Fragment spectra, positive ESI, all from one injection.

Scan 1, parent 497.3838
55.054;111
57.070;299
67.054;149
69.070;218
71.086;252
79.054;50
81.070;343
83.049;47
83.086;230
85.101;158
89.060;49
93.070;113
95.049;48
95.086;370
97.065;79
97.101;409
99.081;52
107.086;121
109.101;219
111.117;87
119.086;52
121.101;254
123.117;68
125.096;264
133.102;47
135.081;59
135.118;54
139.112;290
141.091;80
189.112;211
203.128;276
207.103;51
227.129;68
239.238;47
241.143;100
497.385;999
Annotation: Level 4: C29H52O6 | [M+H]+. RT 527 s.
Assigned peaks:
55.054 C4H7+
57.070 C4H9+
67.054 C5H7+
69.070 C5H9+
71.086 C5H11+
79.054 C6H7+
81.070 C6H9+
83.049 C5H7O+
83.086 C6H11+
85.101 C6H13+
93.070 C7H9+
95.049 C6H7O+
95.086 C7H11+
97.065 C6H9O+
97.101 C7H13+
99.081 C6H11O+
107.086 C8H11+
109.101 C8H13+
111.117 C8H15+
119.086 C9H11+
123.117 C9H15+
133.102 C10H13+
135.081 C9H11O+
135.118 C10H15+
139.112 C9H15O+
141.091 C8H13O2+
189.112 C9H17O4+
203.128 C10H19O4+
241.143 C13H21O4+
497.385 precursor

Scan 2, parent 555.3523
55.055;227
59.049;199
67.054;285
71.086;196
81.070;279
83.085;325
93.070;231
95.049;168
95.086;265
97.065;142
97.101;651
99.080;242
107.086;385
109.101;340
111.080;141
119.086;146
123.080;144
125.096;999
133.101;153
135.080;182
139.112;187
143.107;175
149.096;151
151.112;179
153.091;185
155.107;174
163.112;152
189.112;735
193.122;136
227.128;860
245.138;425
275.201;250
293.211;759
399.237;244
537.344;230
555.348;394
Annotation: Best ion formula, uncertain: C30H51O9+. Confidence 0.78. RT 340 s.
Assigned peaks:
55.055 C4H7+
59.049 C3H7O+
67.054 C5H7+
71.086 C5H11+
81.070 C6H9+
83.085 C6H11+
93.070 C7H9+
95.049 C6H7O+
95.086 C7H11+
97.065 C6H9O+
97.101 C7H13+
99.080 C6H11O+
107.086 C8H11+
109.101 C8H13+
111.080 C7H11O+
119.086 C9H11+
123.080 C8H11O+
133.101 C10H13+
135.080 C9H11O+
139.112 C9H15O+
143.107 C8H15O2+
149.096 C10H13O+
151.112 C10H15O+
153.091 C9H13O2+
155.107 C9H15O2+
163.112 C11H15O+
189.112 C9H17O4+
193.122 C12H17O2+
227.128 C12H19O4+
245.138 C12H21O5+
275.201 C18H27O2+
293.211 C18H29O3+
399.237 C21H35O7+
555.348 precursor

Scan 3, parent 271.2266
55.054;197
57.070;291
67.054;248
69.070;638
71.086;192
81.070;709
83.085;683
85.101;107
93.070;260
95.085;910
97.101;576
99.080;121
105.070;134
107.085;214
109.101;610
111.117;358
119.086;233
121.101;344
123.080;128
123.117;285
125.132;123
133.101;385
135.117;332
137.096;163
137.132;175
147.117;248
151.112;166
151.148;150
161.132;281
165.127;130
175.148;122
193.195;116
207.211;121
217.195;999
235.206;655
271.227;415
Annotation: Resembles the [M+H]+ spectrum of Nephrosteranic acid (CCCCCCCCCCCC1OC(=O)C(C)C1C(=O)O, m/z 299.2217); the precursor differs by -CO. 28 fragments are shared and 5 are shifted. Ion C16H31O3+, neutral C16H30O3. The formula is firmer than the structure. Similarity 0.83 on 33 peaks. RT 385 s.
Assigned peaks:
55.054 C4H7+
57.070 C4H9+
67.054 C5H7+
69.070 C5H9+
71.086 C5H11+
81.070 C6H9+
83.085 C6H11+
93.070 C7H9+
95.085 C7H11+
97.101 C7H13+
105.070 C8H9+
107.085 C8H11+
109.101 C8H13+
119.086 C9H11+
123.080 C8H11O+
123.117 C9H15+
133.101 C10H13+
135.117 C10H15+
137.096 C9H13O+
137.132 C10H17+
147.117 C11H15+
175.148 C13H19+ loss of C3H12O3
207.211 C15H27+ loss of CH2O2 + H2O
217.195 C16H25+ loss of 3 H2O
235.206 C16H27O+ loss of 2 H2O
271.227 precursor

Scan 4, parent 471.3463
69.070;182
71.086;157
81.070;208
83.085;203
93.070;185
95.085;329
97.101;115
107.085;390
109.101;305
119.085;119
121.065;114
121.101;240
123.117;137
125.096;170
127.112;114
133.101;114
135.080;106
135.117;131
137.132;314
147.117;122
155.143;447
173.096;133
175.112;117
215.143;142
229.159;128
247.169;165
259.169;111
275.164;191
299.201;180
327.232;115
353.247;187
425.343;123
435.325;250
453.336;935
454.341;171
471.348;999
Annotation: Ion formula C30H47O4+; adduct and structure open. Confidence 1.00. RT 367 s.
Assigned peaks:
69.070 C5H9+
71.086 C5H11+
81.070 C6H9+
83.085 C6H11+
93.070 C7H9+
95.085 C7H11+
97.101 C7H13+
107.085 C8H11+
109.101 C8H13+
119.085 C9H11+
121.065 C8H9O+
123.117 C9H15+
127.112 C8H15O+
133.101 C10H13+
135.080 C9H11O+
135.117 C10H15+
137.132 C10H17+
147.117 C11H15+
155.143 C10H19O+
173.096 C12H13O+
175.112 C12H15O+
215.143 C15H19O+
229.159 C16H21O+
247.169 C16H23O2+
259.169 C17H23O2+
275.164 C17H23O3+
299.201 C20H27O2+
327.232 C22H31O2+
353.247 C24H33O2+
435.325 C30H43O2+ loss of 2 H2O
453.336 C30H45O3+ loss of H2O
471.348 precursor

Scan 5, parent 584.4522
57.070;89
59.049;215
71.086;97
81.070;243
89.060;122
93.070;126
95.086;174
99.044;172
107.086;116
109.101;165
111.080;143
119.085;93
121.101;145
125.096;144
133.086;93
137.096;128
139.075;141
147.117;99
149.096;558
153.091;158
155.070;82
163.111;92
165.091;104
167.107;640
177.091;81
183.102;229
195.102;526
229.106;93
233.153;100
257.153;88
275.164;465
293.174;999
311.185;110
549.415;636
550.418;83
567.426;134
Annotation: Best ion formula, uncertain: C33H62NO7+. Confidence 0.58. RT 560 s.
Assigned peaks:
57.070 C4H9+
59.049 C3H7O+
71.086 C5H11+
81.070 C6H9+
93.070 C7H9+
95.086 C7H11+
99.044 C5H7O2+
107.086 C8H11+
109.101 C8H13+
111.080 C7H11O+
119.085 C9H11+
137.096 C9H13O+
139.075 C8H11O2+
147.117 C11H15+
149.096 C10H13O+
153.091 C9H13O2+
155.070 C8H11O3+
163.111 C11H15O+
165.091 C10H13O2+
167.107 C10H15O2+
177.091 C11H13O2+
183.102 C10H15O3+
195.102 C11H15O3+
229.106 C11H17O5+
233.153 C15H21O2+
257.153 C17H21O2+
275.164 C17H23O3+
293.174 C17H25O4+
311.185 C17H27O5+
549.415 C33H57O6+ loss of H2O + NH3
567.426 C33H59O7+ loss of NH3

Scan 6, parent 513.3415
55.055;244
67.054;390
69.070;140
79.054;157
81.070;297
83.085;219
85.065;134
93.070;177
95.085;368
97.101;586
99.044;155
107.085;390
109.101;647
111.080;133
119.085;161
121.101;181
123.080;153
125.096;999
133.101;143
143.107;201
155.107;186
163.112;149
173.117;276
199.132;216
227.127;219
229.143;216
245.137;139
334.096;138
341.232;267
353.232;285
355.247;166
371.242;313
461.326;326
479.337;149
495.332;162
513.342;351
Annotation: Formula C28H48O8 ([M+H]+), rings plus double bonds: 5. No structure assigned. RT 358 s.
Assigned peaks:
55.055 C4H7+
67.054 C5H7+
69.070 C5H9+
79.054 C6H7+
81.070 C6H9+
83.085 C6H11+
85.065 C5H9O+
93.070 C7H9+
95.085 C7H11+
97.101 C7H13+
99.044 C5H7O2+
107.085 C8H11+
109.101 C8H13+
111.080 C7H11O+
119.085 C9H11+
123.080 C8H11O+
133.101 C10H13+
143.107 C8H15O2+
155.107 C9H15O2+
163.112 C11H15O+
173.117 C9H17O3+
199.132 C11H19O3+
227.127 C12H19O4+
229.143 C12H21O4+
245.137 C12H21O5+
341.232 C19H33O5+
353.232 C20H33O5+
355.247 C20H35O5+
371.242 C20H35O6+
495.332 C28H47O7+ loss of H2O
513.342 precursor

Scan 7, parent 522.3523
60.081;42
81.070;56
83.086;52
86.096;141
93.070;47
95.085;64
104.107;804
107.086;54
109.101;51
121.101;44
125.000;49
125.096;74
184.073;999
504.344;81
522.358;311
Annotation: Ion formula C26H53NO7P+; adduct and structure open. Likely class: Glycerophospholipids. Confidence 1.00. RT 396 s.
Assigned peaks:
60.081 C3H10N+
81.070 C6H9+
83.086 C6H11+
86.096 C5H12N+
93.070 C7H9+
95.085 C7H11+
104.107 C5H14NO+
107.086 C8H11+
109.101 C8H13+
125.000 C2H6O4P+
184.073 C5H15NO4P+
504.344 C26H51NO6P+ loss of H2O
522.358 precursor

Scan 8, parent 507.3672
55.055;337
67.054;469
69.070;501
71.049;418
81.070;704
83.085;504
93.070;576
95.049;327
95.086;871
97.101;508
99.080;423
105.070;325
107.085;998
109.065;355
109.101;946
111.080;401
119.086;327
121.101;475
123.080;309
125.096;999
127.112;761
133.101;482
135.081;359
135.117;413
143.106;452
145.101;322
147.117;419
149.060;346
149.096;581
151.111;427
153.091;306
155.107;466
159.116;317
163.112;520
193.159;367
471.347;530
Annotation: Ion formula C30H51O6+; adduct and structure open. Likely class: Prenol lipids. Confidence 0.93. RT 399 s.
Assigned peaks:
55.055 C4H7+
67.054 C5H7+
69.070 C5H9+
71.049 C4H7O+
81.070 C6H9+
83.085 C6H11+
93.070 C7H9+
95.049 C6H7O+
95.086 C7H11+
97.101 C7H13+
99.080 C6H11O+
105.070 C8H9+
107.085 C8H11+
109.065 C7H9O+
109.101 C8H13+
111.080 C7H11O+
119.086 C9H11+
123.080 C8H11O+
127.112 C8H15O+
133.101 C10H13+
135.081 C9H11O+
135.117 C10H15+
143.106 C8H15O2+
145.101 C11H13+
147.117 C11H15+
149.060 C9H9O2+
149.096 C10H13O+
151.111 C10H15O+
153.091 C9H13O2+
155.107 C9H15O2+
159.116 C12H15+
163.112 C11H15O+
193.159 C13H21O+
471.347 C30H47O4+ loss of 2 H2O

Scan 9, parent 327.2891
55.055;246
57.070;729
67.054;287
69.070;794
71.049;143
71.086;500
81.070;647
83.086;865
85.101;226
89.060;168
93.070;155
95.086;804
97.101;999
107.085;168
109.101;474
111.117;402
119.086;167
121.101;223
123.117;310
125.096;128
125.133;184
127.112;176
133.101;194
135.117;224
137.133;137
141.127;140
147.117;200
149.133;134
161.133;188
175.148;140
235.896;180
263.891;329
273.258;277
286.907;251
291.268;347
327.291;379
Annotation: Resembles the [M+H-H2O]+ spectrum of 9,10-Dihydroxystearic acid (CCCCCCCCC(O)C(O)CCCCCCCC(=O)O, m/z 299.2581); the precursor differs by +C2H4. 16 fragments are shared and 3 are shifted. That gives C20H39O3+. Treat the relationship as a lead only. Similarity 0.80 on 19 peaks. RT 475 s.
Assigned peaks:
55.055 C4H7+
57.070 C4H9+
67.054 C5H7+
69.070 C5H9+
71.086 C5H11+
81.070 C6H9+
83.086 C6H11+
85.101 C6H13+
95.086 C7H11+
97.101 C7H13+
109.101 C8H13+
111.117 C8H15+
123.117 C9H15+
125.133 C9H17+
133.101 C10H13+
137.133 C10H17+
141.127 C9H17O+
147.117 C11H15+
161.133 C12H17+
175.148 C13H19+
273.258 C20H33+ loss of 3 H2O
291.268 C20H35O+ loss of 2 H2O
327.291 precursor

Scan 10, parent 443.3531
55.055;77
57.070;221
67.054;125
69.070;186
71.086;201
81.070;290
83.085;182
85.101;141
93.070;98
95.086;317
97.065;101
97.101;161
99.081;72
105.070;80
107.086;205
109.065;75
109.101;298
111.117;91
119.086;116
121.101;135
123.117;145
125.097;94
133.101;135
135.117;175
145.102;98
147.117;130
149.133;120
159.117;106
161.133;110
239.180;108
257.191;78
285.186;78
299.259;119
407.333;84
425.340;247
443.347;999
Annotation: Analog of FA 22:1; mass difference +104.0262, +C7H4O. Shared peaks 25, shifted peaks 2. That gives C29H46O3 ([M+H]+). The formula is firmer than the structure. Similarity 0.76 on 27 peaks. RT 484 s.
Assigned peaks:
55.055 C4H7+
57.070 C4H9+
67.054 C5H7+
69.070 C5H9+
71.086 C5H11+
81.070 C6H9+
83.085 C6H11+
85.101 C6H13+
93.070 C7H9+
95.086 C7H11+
97.065 C6H9O+
97.101 C7H13+
99.081 C6H11O+
107.086 C8H11+
109.101 C8H13+
111.117 C8H15+
123.117 C9H15+
135.117 C10H15+
149.133 C11H17+
425.340 C29H45O2+ loss of H2O
443.347 precursor

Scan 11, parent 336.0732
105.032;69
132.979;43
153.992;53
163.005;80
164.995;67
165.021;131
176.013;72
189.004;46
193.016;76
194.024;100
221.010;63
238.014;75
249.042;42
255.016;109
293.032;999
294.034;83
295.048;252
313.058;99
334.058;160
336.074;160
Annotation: No annotation. RT 405 s.

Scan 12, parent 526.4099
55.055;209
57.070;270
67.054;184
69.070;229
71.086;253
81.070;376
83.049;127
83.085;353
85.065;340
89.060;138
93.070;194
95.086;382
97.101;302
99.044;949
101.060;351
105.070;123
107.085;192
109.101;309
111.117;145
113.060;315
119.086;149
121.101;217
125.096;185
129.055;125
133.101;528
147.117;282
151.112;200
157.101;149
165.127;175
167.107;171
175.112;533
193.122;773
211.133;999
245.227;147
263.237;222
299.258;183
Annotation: Ion formula C30H56NO6+; adduct and structure open. Confidence 0.94. RT 505 s.
Assigned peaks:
55.055 C4H7+
57.070 C4H9+
67.054 C5H7+
69.070 C5H9+
71.086 C5H11+
81.070 C6H9+
83.049 C5H7O+
83.085 C6H11+
85.065 C5H9O+
93.070 C7H9+
95.086 C7H11+
97.101 C7H13+
99.044 C5H7O2+
101.060 C5H9O2+
105.070 C8H9+
107.085 C8H11+
109.101 C8H13+
111.117 C8H15+
113.060 C6H9O2+
119.086 C9H11+
129.055 C6H9O3+
133.101 C10H13+
147.117 C11H15+
151.112 C10H15O+
157.101 C12H13+
165.127 C11H17O+
167.107 C10H15O2+
175.112 C12H15O+
193.122 C12H17O2+
211.133 C12H19O3+
245.227 C18H29+
263.237 C18H31O+
299.258 C18H35O3+

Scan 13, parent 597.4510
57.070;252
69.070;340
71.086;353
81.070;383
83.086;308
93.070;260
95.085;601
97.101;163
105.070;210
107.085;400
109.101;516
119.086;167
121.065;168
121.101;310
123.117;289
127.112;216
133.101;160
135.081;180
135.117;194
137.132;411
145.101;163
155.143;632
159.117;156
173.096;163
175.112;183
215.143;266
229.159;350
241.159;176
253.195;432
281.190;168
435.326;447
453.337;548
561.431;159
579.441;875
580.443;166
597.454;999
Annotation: Ion formula C38H61O5+; adduct and structure open. Likely class: Prenol lipids. Confidence 0.99. RT 546 s.
Assigned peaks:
57.070 C4H9+
69.070 C5H9+
71.086 C5H11+
81.070 C6H9+
83.086 C6H11+
93.070 C7H9+
95.085 C7H11+
97.101 C7H13+
105.070 C8H9+
107.085 C8H11+
109.101 C8H13+
119.086 C9H11+
121.065 C8H9O+
123.117 C9H15+
127.112 C8H15O+
133.101 C10H13+
135.081 C9H11O+
135.117 C10H15+
137.132 C10H17+
145.101 C11H13+
155.143 C10H19O+
159.117 C12H15+
173.096 C12H13O+
175.112 C12H15O+
215.143 C15H19O+
229.159 C16H21O+
241.159 C17H21O+
253.195 C19H25+
281.190 C20H25O+
435.326 C30H43O2+
453.337 C30H45O3+
561.431 C38H57O3+ loss of 2 H2O
579.441 C38H59O4+ loss of H2O
597.454 precursor

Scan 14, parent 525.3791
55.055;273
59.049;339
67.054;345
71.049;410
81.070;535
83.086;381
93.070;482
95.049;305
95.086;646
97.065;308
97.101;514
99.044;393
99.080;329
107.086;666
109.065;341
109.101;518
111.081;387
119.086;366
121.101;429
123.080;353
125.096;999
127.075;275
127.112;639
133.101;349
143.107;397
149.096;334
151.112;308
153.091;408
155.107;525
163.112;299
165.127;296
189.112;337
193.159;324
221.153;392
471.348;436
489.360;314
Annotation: Ion C30H53O7+, likely [M+H]+ of C30H52O7; structure open. Likely class: Prenol lipids. Confidence 0.90. RT 363 s.
Assigned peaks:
55.055 C4H7+
59.049 C3H7O+
67.054 C5H7+
71.049 C4H7O+
81.070 C6H9+
83.086 C6H11+
93.070 C7H9+
95.049 C6H7O+
95.086 C7H11+
97.065 C6H9O+
97.101 C7H13+
99.044 C5H7O2+
99.080 C6H11O+
107.086 C8H11+
109.065 C7H9O+
109.101 C8H13+
111.081 C7H11O+
119.086 C9H11+
123.080 C8H11O+
127.075 C7H11O2+
127.112 C8H15O+
133.101 C10H13+
143.107 C8H15O2+
149.096 C10H13O+
151.112 C10H15O+
153.091 C9H13O2+
155.107 C9H15O2+
163.112 C11H15O+
165.127 C11H17O+
189.112 C9H17O4+
193.159 C13H21O+
221.153 C14H21O2+
471.348 C30H47O4+ loss of 3 H2O

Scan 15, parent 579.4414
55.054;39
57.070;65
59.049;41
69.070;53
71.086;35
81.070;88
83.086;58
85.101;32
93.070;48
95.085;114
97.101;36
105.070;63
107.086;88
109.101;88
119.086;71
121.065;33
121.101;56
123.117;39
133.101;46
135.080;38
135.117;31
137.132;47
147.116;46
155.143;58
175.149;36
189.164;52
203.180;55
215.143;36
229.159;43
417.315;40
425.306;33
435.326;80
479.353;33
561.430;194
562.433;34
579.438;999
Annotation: Ion formula C38H59O4+; adduct and structure open. Confidence 0.98. RT 548 s.
Assigned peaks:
55.054 C4H7+
57.070 C4H9+
59.049 C3H7O+
69.070 C5H9+
71.086 C5H11+
81.070 C6H9+
83.086 C6H11+
85.101 C6H13+
93.070 C7H9+
95.085 C7H11+
97.101 C7H13+
105.070 C8H9+
107.086 C8H11+
109.101 C8H13+
119.086 C9H11+
121.065 C8H9O+
123.117 C9H15+
133.101 C10H13+
135.080 C9H11O+
135.117 C10H15+
137.132 C10H17+
147.116 C11H15+
155.143 C10H19O+
175.149 C13H19+
189.164 C14H21+
203.180 C15H23+
215.143 C15H19O+
229.159 C16H21O+
417.315 C30H41O+
425.306 C28H41O3+
435.326 C30H43O2+
479.353 C32H47O3+
561.430 C38H57O3+ loss of H2O
579.438 precursor

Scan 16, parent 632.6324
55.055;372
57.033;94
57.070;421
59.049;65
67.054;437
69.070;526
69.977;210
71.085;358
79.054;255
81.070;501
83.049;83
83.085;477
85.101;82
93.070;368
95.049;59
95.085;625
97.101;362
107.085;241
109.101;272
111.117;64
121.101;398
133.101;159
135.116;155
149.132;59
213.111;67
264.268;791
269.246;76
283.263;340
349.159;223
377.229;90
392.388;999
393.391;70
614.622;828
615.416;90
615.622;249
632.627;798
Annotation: Cer 18:1;O2/24:0, C42H83NO3, [M+H-H2O]+; ceramide by its class-specific fragments. Double-bond positions are not determined. RT 571 s.
Assigned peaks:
55.055 C4H7+
57.033 C3H5O+
57.070 C4H9+
59.049 C3H7O+
67.054 C5H7+
69.070 C5H9+
71.085 C5H11+
79.054 C6H7+
81.070 C6H9+
83.049 C5H7O+
83.085 C6H11+
85.101 C6H13+
93.070 C7H9+
95.049 C6H7O+
95.085 C7H11+
97.101 C7H13+
107.085 C8H11+
109.101 C8H13+
111.117 C8H15+
133.101 C10H13+
135.116 C10H15+
149.132 C11H17+
264.268 C18H34N+
283.263 C18H35O2+
392.388 C26H50NO+
614.622 C42H80NO+ loss of H2O
632.627 precursor

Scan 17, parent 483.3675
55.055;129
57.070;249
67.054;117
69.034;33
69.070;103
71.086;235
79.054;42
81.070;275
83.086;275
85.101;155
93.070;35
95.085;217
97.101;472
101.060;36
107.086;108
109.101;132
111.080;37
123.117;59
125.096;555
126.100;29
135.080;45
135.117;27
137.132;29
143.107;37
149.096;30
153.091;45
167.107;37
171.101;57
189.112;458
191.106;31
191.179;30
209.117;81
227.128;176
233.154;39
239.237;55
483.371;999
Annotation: Not annotated. RT 521 s.

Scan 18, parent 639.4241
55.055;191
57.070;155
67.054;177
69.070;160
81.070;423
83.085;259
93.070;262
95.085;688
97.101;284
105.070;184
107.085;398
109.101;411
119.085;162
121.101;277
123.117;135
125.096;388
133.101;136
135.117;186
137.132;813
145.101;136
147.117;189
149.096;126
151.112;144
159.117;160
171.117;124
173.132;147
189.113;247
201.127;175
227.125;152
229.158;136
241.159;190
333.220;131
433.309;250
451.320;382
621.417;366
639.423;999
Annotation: Formula C39H58O7 ([M+H]+), rings plus double bonds: 11. No structure assigned. RT 441 s.
Assigned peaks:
55.055 C4H7+
57.070 C4H9+
67.054 C5H7+
69.070 C5H9+
81.070 C6H9+
83.085 C6H11+
93.070 C7H9+
95.085 C7H11+
97.101 C7H13+
105.070 C8H9+
107.085 C8H11+
109.101 C8H13+
119.085 C9H11+
123.117 C9H15+
133.101 C10H13+
135.117 C10H15+
137.132 C10H17+
145.101 C11H13+
147.117 C11H15+
149.096 C10H13O+
151.112 C10H15O+
159.117 C12H15+
171.117 C13H15+
173.132 C13H17+
189.113 C9H17O4+
201.127 C14H17O+
229.158 C16H21O+
241.159 C17H21O+
333.220 C24H29O+
433.309 C30H41O2+
451.320 C30H43O3+
621.417 C39H57O6+ loss of H2O
639.423 precursor

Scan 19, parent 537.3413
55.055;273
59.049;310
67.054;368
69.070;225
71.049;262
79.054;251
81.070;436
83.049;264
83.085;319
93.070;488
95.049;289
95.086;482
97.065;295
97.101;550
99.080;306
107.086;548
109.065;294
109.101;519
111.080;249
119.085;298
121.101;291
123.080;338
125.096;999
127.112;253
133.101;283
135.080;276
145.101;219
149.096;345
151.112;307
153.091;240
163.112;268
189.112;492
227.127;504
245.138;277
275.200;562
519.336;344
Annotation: Ion formula C30H49O8+; adduct and structure open. Confidence 0.93. RT 363 s.
Assigned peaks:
55.055 C4H7+
59.049 C3H7O+
67.054 C5H7+
69.070 C5H9+
71.049 C4H7O+
79.054 C6H7+
81.070 C6H9+
83.049 C5H7O+
83.085 C6H11+
93.070 C7H9+
95.049 C6H7O+
95.086 C7H11+
97.065 C6H9O+
97.101 C7H13+
99.080 C6H11O+
107.086 C8H11+
109.065 C7H9O+
109.101 C8H13+
111.080 C7H11O+
119.085 C9H11+
123.080 C8H11O+
127.112 C8H15O+
133.101 C10H13+
135.080 C9H11O+
145.101 C11H13+
149.096 C10H13O+
151.112 C10H15O+
153.091 C9H13O2+
163.112 C11H15O+
189.112 C9H17O4+
227.127 C12H19O4+
245.138 C12H21O5+
275.200 C18H27O2+

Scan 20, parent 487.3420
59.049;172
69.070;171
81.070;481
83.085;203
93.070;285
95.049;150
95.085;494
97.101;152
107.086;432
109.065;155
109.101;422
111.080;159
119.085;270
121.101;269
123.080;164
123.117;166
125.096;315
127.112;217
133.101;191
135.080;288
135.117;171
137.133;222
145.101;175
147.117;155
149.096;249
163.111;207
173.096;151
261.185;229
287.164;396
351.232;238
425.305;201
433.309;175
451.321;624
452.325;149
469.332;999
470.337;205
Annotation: Ion formula C30H47O5+; adduct and structure open. Likely class: Prenol lipids. Confidence 1.00. RT 345 s.
Assigned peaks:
59.049 C3H7O+
69.070 C5H9+
81.070 C6H9+
83.085 C6H11+
93.070 C7H9+
95.049 C6H7O+
95.085 C7H11+
97.101 C7H13+
107.086 C8H11+
109.065 C7H9O+
109.101 C8H13+
111.080 C7H11O+
119.085 C9H11+
123.080 C8H11O+
123.117 C9H15+
127.112 C8H15O+
133.101 C10H13+
135.080 C9H11O+
135.117 C10H15+
137.133 C10H17+
145.101 C11H13+
147.117 C11H15+
149.096 C10H13O+
163.111 C11H15O+
173.096 C12H13O+
261.185 C17H25O2+
287.164 C18H23O3+
425.305 C28H41O3+ loss of C2H6O2
433.309 C30H41O2+ loss of 3 H2O
451.321 C30H43O3+ loss of 2 H2O
469.332 C30H45O4+ loss of H2O

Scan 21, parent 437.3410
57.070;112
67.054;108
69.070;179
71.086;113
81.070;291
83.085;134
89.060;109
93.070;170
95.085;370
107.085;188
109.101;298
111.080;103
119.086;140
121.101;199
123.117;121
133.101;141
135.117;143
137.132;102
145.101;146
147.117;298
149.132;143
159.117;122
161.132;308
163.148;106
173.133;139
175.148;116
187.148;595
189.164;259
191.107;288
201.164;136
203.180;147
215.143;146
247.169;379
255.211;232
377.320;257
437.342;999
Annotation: Ion formula C30H45O2+; adduct and structure open. Confidence 0.99. RT 489 s.
Assigned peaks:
57.070 C4H9+
67.054 C5H7+
69.070 C5H9+
71.086 C5H11+
81.070 C6H9+
83.085 C6H11+
93.070 C7H9+
95.085 C7H11+
107.085 C8H11+
109.101 C8H13+
111.080 C7H11O+
119.086 C9H11+
123.117 C9H15+
133.101 C10H13+
135.117 C10H15+
137.132 C10H17+
145.101 C11H13+
147.117 C11H15+
149.132 C11H17+
159.117 C12H15+
161.132 C12H17+
163.148 C12H19+
173.133 C13H17+
175.148 C13H19+
187.148 C14H19+
189.164 C14H21+
191.107 C12H15O2+
201.164 C15H21+
203.180 C15H23+
215.143 C15H19O+
247.169 C16H23O2+
255.211 C19H27+
377.320 C28H41+ loss of C2H4O2
437.342 precursor

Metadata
Instrument: Q Exactive
Run type: blank
Method: C18 positive ESI Q Exactive Plus
Study: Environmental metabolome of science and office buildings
